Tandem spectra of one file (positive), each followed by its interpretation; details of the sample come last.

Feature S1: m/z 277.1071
strong (>30%): 133.0652 [C9H9O+]
medium (5-30%): 69.0344 [C4H5O+] 81.0343 [C5H5O+] 99.0446 [C5H7O2+] 109.0289 [C6H5O2+] 126.1280 127.0394 [C6H7O3+] 127.1317 277.1083 [precursor]
weak (<5%): 105.0704 157.0499 183.0417 229.0032 261.0289
Assignment: The ion is C15H17O5+. Confidence 0.97. RT = 2.1 min

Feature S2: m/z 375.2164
strong (>30%): 59.0613 135.0807 [C9H11O+] 161.0963 [C11H13O+] 185.0964 [C13H13O+] 187.1121 [C13H15O+] 211.1119 [C15H15O+] 253.1588 [C18H21O+] 321.1854 [C22H25O2+ (3 H2O lost)] 339.1960 [C22H27O3+ (2 H2O lost)] 357.2063 [C22H29O4+ (H2O lost)]
medium (5-30%): 121.0651 [C8H9O+] 237.1274 251.1427 375.2152 [precursor]
Assignment: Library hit: methylprednisolone; C22H30O5; [M+H]+; C12(C)C=CC(=O)C=C1C(C)CC1C2C(O)CC2(C)C1CCC2(O)C(=O)CO. Ambiguous: CC1=C2CC(=O)C=CC2(C)C2C(O)CC3(C)C(CCC3(O)C(=O)CO)C2C1 fits too. RT = 1.8 min

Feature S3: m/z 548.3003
strong (>30%): 119.0859 [C9H11+] 507.2728 [C21H40ClN6O6+ (C2H3N lost)]
medium (5-30%): 59.0613 [C2H7N2+] 86.0972 [C5H12N+] 104.1076 [C5H14NO+] 105.1110 125.0004 [C3H6ClO3+] 133.0651 [C9H9O+] 184.0736 185.0769 508.2766 531.2761 [C23H40ClN6O6+ (NH3 lost)]
weak (<5%): 87.1004 120.0895
Assignment: Formula only (level 4): ion C23H43ClN7O6+; adduct uncertain. RT = 3.9 min

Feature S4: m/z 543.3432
strong (>30%): 59.0613 [C2H7N2+]
medium (5-30%): 104.1075 [C5H14NO+] 184.0737
weak (<5%): 86.0970 [C5H12N+]
Assignment: The ion is C31H47N2O6+. Another ion of the same compound would help confirm this. Confidence 0.95. RT = 3.6 min

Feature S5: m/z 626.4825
strong (>30%): 73.0293 [C3H5O2+] 104.1077 283.2631 [C18H35O2+]
medium (5-30%): 57.0709 [C4H9+] 59.0614 86.0975 88.9856 89.0605 [C4H9O2+] 91.9310 133.0872 [C6H13O3+] 284.2692 626.4855 [precursor]
weak (<5%): 71.0516
Assignment: The ion is C32H68NO10+. Class: Fatty Acyls. Confidence 0.99. RT = 5.2 min

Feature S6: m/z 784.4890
strong (>30%): 89.0604 133.0863 184.0735 [C5H15NO4P+]
medium (5-30%): 86.0972 [C5H12N+] 87.0447 [C4H7O2+] 91.9300 124.9998 [C2H6O4P+] 177.1120 396.7058 767.4637 [C45H68O8P+ (NH3 lost)] 784.4869 [precursor]
weak (<5%): 80.9488 455.1273 626.9442
Assignment: Level 4: C45H71NO8P+. RT = 1.6 min

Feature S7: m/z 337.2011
strong (>30%): 81.0705 [C6H9+] 149.0963 [C10H13O+] 171.1019 [C9H15O3+]
medium (5-30%): 57.0707 [C4H9+] 59.0613 79.0550 [C6H7+] 85.0291 [C4H5O2+] 85.0656 [C5H9O+] 103.0760 [C5H11O2+] 109.0653 [C7H9O+] 111.0809 [C7H11O+] 133.1014 [C10H13+] 153.0908 [C9H13O2+] 189.1127 [C9H17O4+]
Assignment: Ion C19H29O5+, likely [M+H]+ of C19H28O5; structure open. Confidence 0.92. RT = 3.8 min

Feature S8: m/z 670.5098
strong (>30%): 73.0291 [C3H5O2+] 283.2630 [C18H35O2+] 670.5114 [precursor]
medium (5-30%): 59.0612 91.9321 121.0301 [C7H5O2+] 133.0865 [C6H13O3+] 181.0265 193.9940 [C4H4NO8+] 207.0533 238.0656 259.7160 348.9325 648.8070
Assignment: Ion C34H72NO11+, likely [M+NH4]+ of C34H68O11; structure open. Confidence 0.92. RT = 5.1 min.
Chance of each structure for C34H68O11 [M+NH4]+: CCCCCCCCCCCCCCCC(=O)OCCOCCOCCOCCOCCOCCOCCOCCOCCO: 53%; none of these: 47%

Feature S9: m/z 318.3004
strong (>30%): 318.3006 [precursor]
medium (5-30%): 88.0763 [C4H10NO+] 122.0812 [C4H12NO3+] 256.2639 [C16H34NO+ (C2H6O2 lost)] 270.2794 [C17H36NO+ (CH4O2 lost)]
weak (<5%): 56.0503 [C3H6N+] 57.0707 [C4H9+] 58.0661 [C3H8N+] 70.0658 [C4H8N+] 74.0606 [C3H8NO+] 91.9286 102.0920 [C5H12NO+] 118.0870 [C5H12NO2+] 300.2897 [C18H38NO2+ (H2O lost)]
Assignment: The ion is C18H40NO3+. Class: Organonitrogen compounds. Confidence 0.97. RT = 3.2 min.
Chance of each structure for C18H39NO3 [M+H]+: N,N-bis(2-hydroxyethyl)tetradecan-1-amine oxide, CCCCCCCCCCCCCC[N+]([O-])(CCO)CCO: 25%; none of these: 75%

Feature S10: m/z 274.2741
strong (>30%): 274.2742 [precursor]
medium (5-30%): 70.0659 88.0764 91.9293 95.0499 106.0867 126.1281 141.0006 158.0272 214.0892 256.2631 [C16H34NO+ (H2O lost)]
weak (<5%): 57.0708 [C4H9+] 97.0653 [C6H9O+] 212.2381 [C14H30N+ (C2H6O2 lost)]
Assignment: The ion is C16H36NO2+. Confidence 1.00. RT = 3.3 min

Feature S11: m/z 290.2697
strong (>30%): 242.2479 [C15H32NO+ (CH4O2 lost)] 290.2691 [precursor]
medium (5-30%): 74.0608 [C3H8NO+] 88.0763 [C4H10NO+] 122.0816 [C4H12NO3+]
weak (<5%): 56.0503 [C3H6N+] 57.0707 [C4H9+] 58.0660 [C3H8N+] 60.0451 [C2H6NO+] 71.0863 [C5H11+] 86.0606 [C4H8NO+] 118.0866 [C5H12NO2+] 243.2515 272.2584 [C16H34NO2+ (H2O lost)]
Assignment: Ion C16H36NO3+, likely [M+H]+ of C16H35NO3; structure open. Class: Organonitrogen compounds. Confidence 0.90. RT = 2.6 min.
Chance of each structure for C16H35NO3 [M+H]+: N,N-bis(2-hydroxyethyl)dodecan-1-amine oxide, CCCCCCCCCCCC[N+]([O-])(CCO)CCO: 49%; none of these: 51%

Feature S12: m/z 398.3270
strong (>30%): 59.0613 85.0291 [C4H5O2+] 398.3322 [precursor]
medium (5-30%): 91.9340
weak (<5%): 60.0817 [C3H10N+] 95.0859 336.3298
Assignment: The ion is C23H44NO4+. Class: Fatty Acyls. Confidence 1.00. RT = 3.3 min

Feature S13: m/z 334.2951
strong (>30%): 334.2956 [precursor]
medium (5-30%): 88.0764 [C4H10NO+] 242.2482 [C15H32NO+ (C3H8O3 lost)] 286.2744 [C17H36NO2+ (CH4O2 lost)]
weak (<5%): 58.0660 [C3H8N+] 71.0864 [C5H11+] 74.0608 [C3H8NO+] 86.0607 [C4H8NO+] 104.0710 [C4H10NO2+] 118.0867 [C5H12NO2+] 132.1022 [C6H14NO2+] 162.1123 [C7H16NO3+] 166.1075 [C6H16NO4+] 243.2527
Assignment: Ion C18H40NO4+, likely [M+H]+ of C18H39NO4; structure open. Class: Organonitrogen compounds. Confidence 0.94. RT = 2.4 min.
Chance of each structure for C18H39NO4 [M+H]+: CCCCCCCCCCCC[N+]([O-])(CCO)CCOCCO (in silico): 12%; 3-[2,3-dihydroxypropyl(dodecyl)amino]propane-1,2-diol, CCCCCCCCCCCCN(CC(O)CO)CC(O)CO: 11%; none of these: 77%

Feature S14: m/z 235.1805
strong (>30%): 86.0971 [C5H12N+]
medium (5-30%): 194.1541 [C12H20NO+ (C2H3N lost)] 235.1811 [precursor]
weak (<5%): 58.0661 74.9317 104.0715 113.0603 159.0655
Assignment: Ion C14H23N2O+, likely [M+H]+ of C14H22N2O; structure open. Confidence 1.00. RT = 2.0 min

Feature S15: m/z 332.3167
strong (>30%): 88.0763 103.0394 [C4H7O3+] 256.2635 [C16H34NO+ (C3H8O2 lost)] 332.3167 [precursor]
medium (5-30%): 70.0658 102.0919 257.2678 270.2796 [C17H36NO+ (C2H6O2 lost)]
weak (<5%): 57.0707 [C4H9+] 59.0613 71.0864 [C5H11+] 91.9277 91.9329 271.0516
Assignment: The ion is C19H42NO3+. Confidence 0.91. RT = 2.6 min

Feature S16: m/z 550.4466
strong (>30%): 256.2636 [C16H34NO+] 550.4474 [precursor]
medium (5-30%): 70.0660 [C4H8N+] 88.0764 [C4H10NO+] 99.0447 [C5H7O2+] 102.0920 [C5H12NO+] 184.0735 257.2664 321.2060 [C19H29O4+]
weak (<5%): 85.0291 [C4H5O2+] 104.1076 [C5H14NO+] 175.1120 [C12H15O+] 265.1428 [C15H21O4+] 532.4389 [C33H58NO4+ (H2O lost)]
Assignment: C33H60NO5+ fits the precursor and fragments; [M+H]+ of C33H59NO5. Structure not assigned. RT = 4.3 min

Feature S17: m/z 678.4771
strong (>30%): 71.0863 [C5H11+] 89.0604 [C4H9O2+] 133.0863 [C6H13O3+] 661.4521 [C35H65O11+ (NH3 lost)] 678.4799 [precursor]
medium (5-30%): 57.0707 [C4H9+] 85.1019 [C6H13+] 87.0447 [C4H7O2+] 121.0652 [C8H9O+] 147.0807 [C10H11O+] 165.0912 [C10H13O2+] 177.1128 [C8H17O4+] 247.2055 [C17H27O+] 291.2329 [C19H31O2+]
Assignment: The ion is C35H68NO11+. Confidence 0.99. RT = 3.3 min

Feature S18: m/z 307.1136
strong (>30%): 82.9899 83.0498 [C5H7O+] 86.0607 [C4H8NO+] 132.0658 [C5H10NO3+] 146.0813 [C6H12NO3+] 160.0606 [C6H10NO4+] 174.0762 [C7H12NO4+] 183.0420 201.0526 [C7H9N2O5+] 229.0026 265.0238 307.1137 [precursor]
medium (5-30%): 114.0554 [C5H8NO2+] 247.0132
Assignment: Ion C11H19N2O8+, likely [M+H]+ of C11H18N2O8; structure open. Class: Carboxylic acids and derivatives. Confidence 0.95. RT = 1.5 min.
Chance of each structure for C11H18N2O8 [M+H]+: CC(C(=O)O)N(CCN(CC(=O)O)CC(=O)O)CC(=O)O: 35%; CC(CN(CC(=O)O)CC(=O)O)N(CC(=O)O)CC(=O)O: 9%; O=C(O)CN(CCCN(CC(=O)O)CC(=O)O)CC(=O)O: 5%; none of these: 51%

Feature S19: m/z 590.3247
strong (>30%): 86.0971 [C5H12N+] 104.1075 [C5H14NO+] 184.0736
medium (5-30%): 59.0612 60.0817 [C3H10N+] 125.0002 146.9820 [C2H5NaO4P+] 185.0771 531.2496 [C27H41NaO7P+ (C3H9N lost)]
weak (<5%): 105.1110 518.3255
Assignment: The ion is C30H50NNaO7P+. Class: Glycerophospholipids. Confidence 0.97. RT = 3.1 min

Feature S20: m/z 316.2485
strong (>30%): 85.0292 [C4H5O2+] 316.2487 [precursor]
medium (5-30%): 60.0816 [C3H10N+] 102.0920
weak (<5%): 59.0612 81.0708 [C6H9+] 86.0324 95.0862 [C7H11+] 123.1177 155.1433 [C10H19O+] 257.1754 [C14H25O4+ (C3H9N lost)]
Assignment: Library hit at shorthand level: CAR 10:0 | C17H33NO4 | [M+H]+. (acylcarnitine). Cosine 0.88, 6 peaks. RT = 2.0 min

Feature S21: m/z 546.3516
strong (>30%): 104.1076 [C5H14NO+] 487.2804 [C23H45NaO7P+ (C3H9N lost)] 546.3540 [precursor]
medium (5-30%): 86.0972 [C5H12N+] 146.9820 [C2H5NaO4P+] 341.3048 [C21H41O3+] 488.2820
weak (<5%): 57.0708 71.0864 105.1110
Assignment: The ion is C26H54NNaO7P+. Class: Glycerophospholipids. Confidence 1.00. RT = 5.2 min

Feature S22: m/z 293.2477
strong (>30%): 67.0552 [C5H7+] 81.0706 [C6H9+] 95.0861 [C7H11+] 293.2466 [precursor]
medium (5-30%): 57.0708 [C4H9+] 69.0708 [C5H9+] 80.9486 91.0549 [C7H7+] 91.9326 109.1015 [C8H13+] 123.1176 [C9H15+] 137.1327 [C10H17+] 149.0986 261.2198
Assignment: The ion is C19H33O2+. Class: Fatty Acyls. Confidence 1.00. RT = 4.5 min

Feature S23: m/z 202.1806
strong (>30%): 102.0919 [C5H12NO+] 202.1803 [precursor]
medium (5-30%): 62.0609 [C2H8NO+] 174.0916
weak (<5%): 84.0816 [C5H10N+ tetrahydropyridinium (piperidine type)] 85.0655 [C5H9O+] 103.0952 123.1171 [C9H15+ (C2H9NO2 lost)] 146.1179 [C7H16NO2+ (C4H8 lost)]
Assignment: Neutral formula C11H23NO2 ([M+H]+); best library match 4-Hydroxy-1-(2-hydroxyethyl)-2,2,6,6-tetramethylpiperidine, SMILES CC1(C)CC(O)CC(C)(C)N1CCO. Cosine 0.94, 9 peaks. RT = 1.7 min

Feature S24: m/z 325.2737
strong (>30%): 67.0551 [C5H7+] 69.0708 [C5H9+] 81.0707 [C6H9+] 95.0862 [C7H11+] 109.1018 [C8H13+] 293.2475 325.2741 [precursor]
medium (5-30%): 79.0550 [C6H7+] 83.0863 [C6H11+] 85.0655 [C5H9O+] 93.0706 [C7H9+] 103.0760 [C5H11O2+] 107.0860 [C8H11+] 135.1169 [C10H15+]
Assignment: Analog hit: FA 18:2 | [M+H]+ | delta +44.0262 | +C2H4O. (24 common, 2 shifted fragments) That gives C20H36O3 ([M+H]+). The formula is firmer than the structure. RT = 4.2 min

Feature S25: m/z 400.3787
strong (>30%): 85.0291 [C4H5O2+] 400.3800 [precursor]
medium (5-30%): 60.0817 [C3H10N+] 70.0659 [C4H8N+] 88.0764 [C4H10NO+] 102.0921 [C5H12NO+] 338.3417 [C22H44NO+ (C2H6O2 lost)]
weak (<5%): 59.0612 69.0706 71.0863 83.0863 144.1022 339.3440 341.2685
Assignment: Ion formula probably C24H50NO3+. Confidence 0.67. RT = 4.0 min.
Chance of each structure for C24H49NO3 [M+H]+: CCCCCCCCCCCCCCCCCOC(CC(=O)[O-])C[N+](C)(C)C (in silico): 17%; none of these: 83%

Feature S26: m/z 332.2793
strong (>30%): 256.2274 [C15H30NO2+ (C3H8O2 lost)] 270.2430 [C16H32NO2+ (C2H6O2 lost)]
medium (5-30%): 88.0401 [C3H6NO2+] 91.9334 102.0555 [C4H8NO2+] 257.2299
weak (<5%): 100.0398 [C4H6NO2+] 271.2479
Assignment: Ion C18H38NO4+, likely [M+H]+ of C18H37NO4; structure open. Confidence 0.92. RT = 4.2 min

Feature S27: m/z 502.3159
strong (>30%): 133.1015 [C10H13+]
medium (5-30%): 57.0708 [C4H9+] 59.0612 85.0655 [C5H9O+] 88.1128 89.0603 91.0549 [C7H7+] 111.0809 [C7H11O+] 121.0656 [C8H9O+] 147.0810 [C10H11O+] 149.0962 [C10H13O+] 171.1016 [C9H15O3+] 189.1126 [C9H17O4+] 485.3493
Assignment: The ion is C29H44NO6+. Confidence 0.99. RT = 3.7 min

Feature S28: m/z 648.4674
strong (>30%): 71.0863 [C5H11+] 85.1018 [C6H13+] 89.0604 121.0650 [C8H9O+] 133.0862 261.2213 [C18H29O+] 631.4396 [C34H63O10+ (NH3 lost)] 648.4731 [precursor]
medium (5-30%): 59.0612 87.0449 [C4H7O2+] 91.9327 165.0914 [C10H13O2+] 177.1122 305.2487 [C20H33O2+]
Assignment: Level 3: related to the [M+NH4]+ ion of Nonoxynol-9, CCCCCCCCCc1ccc(OCCOCCOCCOCCOCCOCCOCCOCCOCCO)cc1, with +CH2 (+14.0157 Da). (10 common, 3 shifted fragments) Ion C34H66NO10+, neutral C34H62O10. The formula is firmer than the structure. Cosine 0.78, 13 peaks. RT = 3.5 min

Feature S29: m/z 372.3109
strong (>30%): 85.0291 [C4H5O2+] 355.2859 [C21H39O4+ (NH3 lost)] 372.3105 [precursor]
medium (5-30%): 57.0707 [C4H9+] 59.0612 69.0707 [C5H9+] 71.0863 [C5H11+] 81.0705 [C6H9+] 83.0864 [C6H11+] 85.1020 [C6H13+] 91.9303 95.0862 [C7H11+] 97.1019 [C7H13+] 109.1018 [C8H13+]
Assignment: The ion is C21H42NO4+. Class: Fatty Acyls. Confidence 0.93. RT = 3.2 min

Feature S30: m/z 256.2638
strong (>30%): 256.2637 [precursor]
medium (5-30%): 70.0660 [C4H8N+] 88.0764 [C4H10NO+] 95.0497 102.0920 [C5H12NO+] 141.0011 158.0275
weak (<5%): 57.0707 [C4H9+] 91.9297 95.0862 [C7H11+] 105.0453 155.9744 173.9855 214.0901
Assignment: Ion C16H34NO+, likely [M+H]+ of C16H33NO; structure open. Confidence 0.92. RT = 2.2 min

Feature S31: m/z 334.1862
strong (>30%): 59.0612 69.0706 [C5H9+] 97.0653 [C6H9O+] 101.0604 [C5H9O2+] 109.0651 [C7H9O+] 113.0601 [C6H9O2+] 115.0757 [C6H11O2+]
medium (5-30%): 74.0972 85.0292 [C4H5O2+] 95.0861 [C7H11+] 99.0446 [C5H7O2+] 123.0809 [C8H11O+] 126.1281 334.1859 [precursor]
Assignment: The ion is C15H28NO7+. Confidence 0.98. RT = 1.9 min

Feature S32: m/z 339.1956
strong (>30%): 161.0963 [C11H13O+] 185.0958 [C13H13O+] 253.1592 [C18H21O+ (C4H6O2 lost)] 321.1854 [C22H25O2+ (H2O lost)] 339.1963 [precursor]
medium (5-30%): 59.0613 135.0807 [C9H11O+] 159.0804 [C11H11O+] 211.1123 [C15H15O+] 237.1276 [C17H17O+] 251.1426 [C18H19O+ (C4H8O2 lost)] 279.1742 [C20H23O+ (C2H4O2 lost)] 280.1826 303.1747 [C22H23O+ (2 H2O lost)]
Assignment: The ion is C22H27O3+. Class: Steroids and steroid derivatives. Confidence 1.00. RT = 1.9 min

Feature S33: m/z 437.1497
strong (>30%): 180.0809 190.0654 [C14H8N+] 207.0919 235.0980
medium (5-30%): 59.0612 153.0701 [C12H9+] 178.0780 192.0682 203.0586 206.0840 208.0948 236.1013 437.1490 [precursor]
weak (<5%): 191.0724
Assignment: Putatively Losartan carboxylic acid (C22H21ClN6O2, [M+H]+): CCCCc1nc(Cl)c(C(=O)O)n1Cc1ccc(-c2ccccc2-c2nn[nH]n2)cc1. Class: Benzenoids / Benzene and substituted derivatives. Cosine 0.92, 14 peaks. RT = 1.8 min

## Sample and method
Organism: Homo sapiens
Instrument: Q-Exactive
Preparation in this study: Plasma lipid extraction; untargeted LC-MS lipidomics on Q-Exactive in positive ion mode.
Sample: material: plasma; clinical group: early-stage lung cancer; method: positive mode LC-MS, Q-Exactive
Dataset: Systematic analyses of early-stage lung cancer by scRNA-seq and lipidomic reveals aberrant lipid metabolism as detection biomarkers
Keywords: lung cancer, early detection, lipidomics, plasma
